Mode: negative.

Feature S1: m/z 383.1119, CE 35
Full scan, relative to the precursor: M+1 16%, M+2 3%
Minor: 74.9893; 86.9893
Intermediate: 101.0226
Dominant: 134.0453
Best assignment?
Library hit: S-adenosylhomocysteine; C14H20N6O5S; [M-H]-; Nc1ncnc2c1ncn2C1OC(CSCCC(N)C(=O)O)C(O)C1O. A positional isomer or stereoisomer could give the same spectrum. Elutes at 377 s.
Peak formulas, by exact mass: m/z 134.0453 C4H8NO4-

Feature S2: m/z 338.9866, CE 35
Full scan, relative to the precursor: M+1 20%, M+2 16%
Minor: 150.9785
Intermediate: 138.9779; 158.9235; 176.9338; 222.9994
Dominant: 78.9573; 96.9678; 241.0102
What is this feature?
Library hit: Fosfructose; C6H14O12P2; [M-H]-; OC1(COP(=O)(O)O)OC(COP(=O)(O)O)C(O)C1O. The spectrum does not separate it from Glucose-1,6-diphosphate (O=P(O)(O)OCC1OC(OP(=O)(O)O)C(O)C(O)C1O). Elutes at 666 s.
Peak formulas, by exact mass: m/z 241.0102 C6H10O8P- (loss of H3PO4)

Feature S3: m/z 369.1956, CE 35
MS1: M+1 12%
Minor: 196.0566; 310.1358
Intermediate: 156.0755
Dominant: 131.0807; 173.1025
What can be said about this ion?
The ion is C12H26N8NaO4-. Another ion of the same compound would help confirm this. Elutes at 779 s.
Peak formulas, by exact mass: m/z 156.0755 C4H11N3NaO2-; m/z 173.1025 C4H14N4NaO2-

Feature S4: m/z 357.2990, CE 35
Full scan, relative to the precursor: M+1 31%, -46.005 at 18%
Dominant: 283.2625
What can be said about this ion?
The ion is C21H41O4-. Elutes at 98 s.
Peak formulas, by exact mass: m/z 283.2625 C18H35O2- (loss of C3H6O2)

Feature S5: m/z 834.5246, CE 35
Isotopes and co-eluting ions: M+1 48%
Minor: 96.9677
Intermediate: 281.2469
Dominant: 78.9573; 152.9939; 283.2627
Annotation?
Ion C46H77NO10P-, likely [M-H]- of C46H78NO10P; structure open. Elutes at 84 s.
Peak formulas, by exact mass: m/z 281.2469 C18H33O2-; m/z 283.2627 C18H35O2-

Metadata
Organism: Mus musculus
Acquired on: Thermo Q Exactive Orbitrap
Preparation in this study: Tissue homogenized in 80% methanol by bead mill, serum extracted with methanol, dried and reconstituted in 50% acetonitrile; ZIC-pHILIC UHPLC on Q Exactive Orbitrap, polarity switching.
Material: fetal brain
Time: embryonic day 12
Treatment: 13C-glucose infusion of dam for 3 hours
Genotype: wild type dam
Health: normal pregnancy (euglycemic)
Title: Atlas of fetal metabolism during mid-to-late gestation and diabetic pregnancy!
